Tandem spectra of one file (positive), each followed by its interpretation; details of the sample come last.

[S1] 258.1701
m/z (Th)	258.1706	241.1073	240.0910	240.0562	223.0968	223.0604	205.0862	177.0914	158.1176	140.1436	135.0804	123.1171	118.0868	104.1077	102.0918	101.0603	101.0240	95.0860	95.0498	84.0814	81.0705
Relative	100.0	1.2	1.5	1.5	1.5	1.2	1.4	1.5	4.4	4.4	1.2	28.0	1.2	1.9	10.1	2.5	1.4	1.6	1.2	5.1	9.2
assignment	C13H24NO4+ (precursor)	-	-	-	-	-	-	C11H13O2+	C8H16NO2+	C9H18N+	-	C9H15+	C5H12NO2+	C5H14NO+	C5H12NO+	C5H9O2+	C4H5O3+	C7H11+	C6H7O+	C5H10N+	C6H9+
What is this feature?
Composition C13H24NO4+; not identified further. (p = 0.99). RT = 0.7 min.
Ranked candidates for C13H23NO4 [M+H]+: 0.38 4-oxo-4-(2,2,6,6-tetramethylpiperidin-4-yl)oxybutanoic acid, CC1(C)CC(OC(=O)CCC(=O)O)CC(C)(C)N1 | 0.62 none of these

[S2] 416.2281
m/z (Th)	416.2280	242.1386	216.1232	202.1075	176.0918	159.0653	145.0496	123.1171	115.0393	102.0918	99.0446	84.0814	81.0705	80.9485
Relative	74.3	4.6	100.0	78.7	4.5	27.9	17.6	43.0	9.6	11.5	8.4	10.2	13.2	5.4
assignment	C20H34NO8+ (precursor)	C12H20NO4+	C10H18NO4+	C9H16NO4+	C7H14NO4+	C7H11O4+	C6H9O4+	C9H15+	C5H7O3+	C5H12NO+	C5H7O2+	C5H10N+	C6H9+	-
What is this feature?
Likely formula C20H33NO8 ([M+H]+, ion C20H34NO8+). (p = 0.95). RT = 0.7 min

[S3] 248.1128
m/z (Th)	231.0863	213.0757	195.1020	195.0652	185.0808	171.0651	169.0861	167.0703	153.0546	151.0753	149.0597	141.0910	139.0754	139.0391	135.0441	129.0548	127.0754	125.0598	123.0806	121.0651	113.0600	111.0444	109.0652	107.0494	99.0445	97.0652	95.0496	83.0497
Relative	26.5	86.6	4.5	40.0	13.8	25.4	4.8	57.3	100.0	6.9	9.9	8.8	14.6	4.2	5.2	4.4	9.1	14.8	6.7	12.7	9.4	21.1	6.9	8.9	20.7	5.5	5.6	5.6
assignment	C10H15O6+	C10H13O5+	-	C10H11O4+	C9H13O4+	C8H11O4+	C9H13O3+	C9H11O3+	C8H9O3+	C9H11O2+	C9H9O2+	C8H13O2+	C8H11O2+	C7H7O3+	C8H7O2+	C6H9O3+	C7H11O2+	C7H9O2+	-	C8H9O+	C6H9O2+	C6H7O2+	C7H9O+	C7H7O+	C5H7O2+	C6H9O+	C6H7O+	C5H7O+
Annotation?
Likely formula C10H14O6 ([M+NH4]+, ion C10H18NO6+). (p = 0.99). RT = 0.8 min

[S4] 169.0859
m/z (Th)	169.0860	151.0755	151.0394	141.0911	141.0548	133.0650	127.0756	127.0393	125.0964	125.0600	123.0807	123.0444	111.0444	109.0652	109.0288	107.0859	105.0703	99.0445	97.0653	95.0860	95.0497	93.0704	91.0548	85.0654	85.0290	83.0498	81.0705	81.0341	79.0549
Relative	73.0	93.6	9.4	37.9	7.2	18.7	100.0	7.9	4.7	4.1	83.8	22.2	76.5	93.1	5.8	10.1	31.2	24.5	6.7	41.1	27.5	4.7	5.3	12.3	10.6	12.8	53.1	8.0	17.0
assignment	C9H13O3+ (precursor)	C9H11O2+	-	C8H13O2+	C7H9O3+	C9H9O+	C7H11O2+	C6H7O3+	C8H13O+	C7H9O2+	-	C7H7O2+	C6H7O2+	C7H9O+	C6H5O2+	C8H11+	C8H9+	C5H7O2+	C6H9O+	C7H11+	C6H7O+	C7H9+	C7H7+	C5H9O+	C4H5O2+	C5H7O+	C6H9+	C5H5O+	C6H7+
Annotation?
Composition C9H13O3+; not identified further. (p = 1.00). RT = 0.8 min

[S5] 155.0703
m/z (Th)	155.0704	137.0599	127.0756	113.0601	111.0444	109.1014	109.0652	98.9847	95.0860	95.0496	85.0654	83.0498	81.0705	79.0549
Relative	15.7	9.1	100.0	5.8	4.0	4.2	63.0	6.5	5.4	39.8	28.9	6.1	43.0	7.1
assignment	C8H11O3+ (precursor)	C8H9O2+	C7H11O2+	C6H9O2+	C6H7O2+	-	C7H9O+	-	-	C6H7O+	C5H9O+	C5H7O+	C6H9+	C6H7+
What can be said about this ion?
Composition C8H11O3+; not identified further. (p = 1.00). RT = 0.9 min

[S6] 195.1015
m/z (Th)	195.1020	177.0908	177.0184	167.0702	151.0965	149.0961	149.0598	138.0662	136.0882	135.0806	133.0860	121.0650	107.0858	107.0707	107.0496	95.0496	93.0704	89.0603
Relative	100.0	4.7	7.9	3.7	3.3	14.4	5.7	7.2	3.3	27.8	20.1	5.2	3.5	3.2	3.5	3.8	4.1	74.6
assignment	C11H15O3+ (precursor)	C11H13O2+	-	C9H11O3+	-	C10H13O+	C9H9O2+	-	-	-	-	C8H9O+	C8H11+	C4H11O3+	C7H7O+	C6H7O+	C7H9+	-
What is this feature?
Composition C11H15O3+; not identified further. (p = 1.00). RT = 1.0 min

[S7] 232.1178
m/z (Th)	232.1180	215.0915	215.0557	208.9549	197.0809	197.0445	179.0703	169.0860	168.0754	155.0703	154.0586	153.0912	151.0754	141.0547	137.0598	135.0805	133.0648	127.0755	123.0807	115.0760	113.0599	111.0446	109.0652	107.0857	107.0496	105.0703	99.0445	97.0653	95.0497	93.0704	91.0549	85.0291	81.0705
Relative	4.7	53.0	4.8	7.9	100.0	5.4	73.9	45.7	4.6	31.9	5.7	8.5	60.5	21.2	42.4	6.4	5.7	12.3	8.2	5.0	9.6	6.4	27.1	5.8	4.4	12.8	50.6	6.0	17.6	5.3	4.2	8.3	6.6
assignment	C10H18NO5+ (precursor)	C10H15O5+	-	-	C10H13O4+	-	C10H11O3+	C9H13O3+	-	C8H11O3+	-	C9H13O2+	C9H11O2+	C7H9O3+	C8H9O2+	-	C9H9O+	C7H11O2+	-	C6H11O2+	C6H9O2+	C6H7O2+	C7H9O+	C8H11+	C7H7O+	C8H9+	C5H7O2+	C6H9O+	C6H7O+	C7H9+	C7H7+	C4H5O2+	C6H9+
What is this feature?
Likely formula C10H14O5 ([M+NH4]+, ion C10H18NO5+). (p = 0.99). RT = 1.0 min

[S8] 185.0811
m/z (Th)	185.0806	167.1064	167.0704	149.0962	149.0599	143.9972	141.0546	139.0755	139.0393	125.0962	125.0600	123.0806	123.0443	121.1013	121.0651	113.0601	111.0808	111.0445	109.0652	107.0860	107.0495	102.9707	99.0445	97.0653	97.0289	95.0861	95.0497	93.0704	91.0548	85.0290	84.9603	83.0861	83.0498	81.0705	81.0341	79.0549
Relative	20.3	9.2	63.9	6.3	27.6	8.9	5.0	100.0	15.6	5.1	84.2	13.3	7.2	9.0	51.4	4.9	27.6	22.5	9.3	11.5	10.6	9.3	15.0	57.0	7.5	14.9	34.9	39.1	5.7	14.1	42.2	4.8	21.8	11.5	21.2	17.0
assignment	C9H13O4+ (precursor)	-	C9H11O3+	-	C9H9O2+	-	C7H9O3+	C8H11O2+	C7H7O3+	-	C7H9O2+	-	C7H7O2+	-	C8H9O+	C6H9O2+	C7H11O+	C6H7O2+	C7H9O+	C8H11+	C7H7O+	-	C5H7O2+	C6H9O+	C5H5O2+	C7H11+	C6H7O+	C7H9+	C7H7+	C4H5O2+	-	C6H11+	C5H7O+	C6H9+	C5H5O+	C6H7+
Annotation?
Composition C9H13O4+; not identified further. (p = 0.97). RT = 1.2 min

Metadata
Species named by the depositors: Lingulodinium
Mass spectrometer: Q Exactive
Study design: Environmental metabolomics of seawater dissolved organic matter and sea spray aerosol collected during a spring dinoflagellate red tide at a coastal pier. Samples were taken on successive days to follow changes over the bloom.
This injection: material: sea spray aerosol (PPL extracted); setting: coastal pier, red tide bloom; method: positive mode
Study: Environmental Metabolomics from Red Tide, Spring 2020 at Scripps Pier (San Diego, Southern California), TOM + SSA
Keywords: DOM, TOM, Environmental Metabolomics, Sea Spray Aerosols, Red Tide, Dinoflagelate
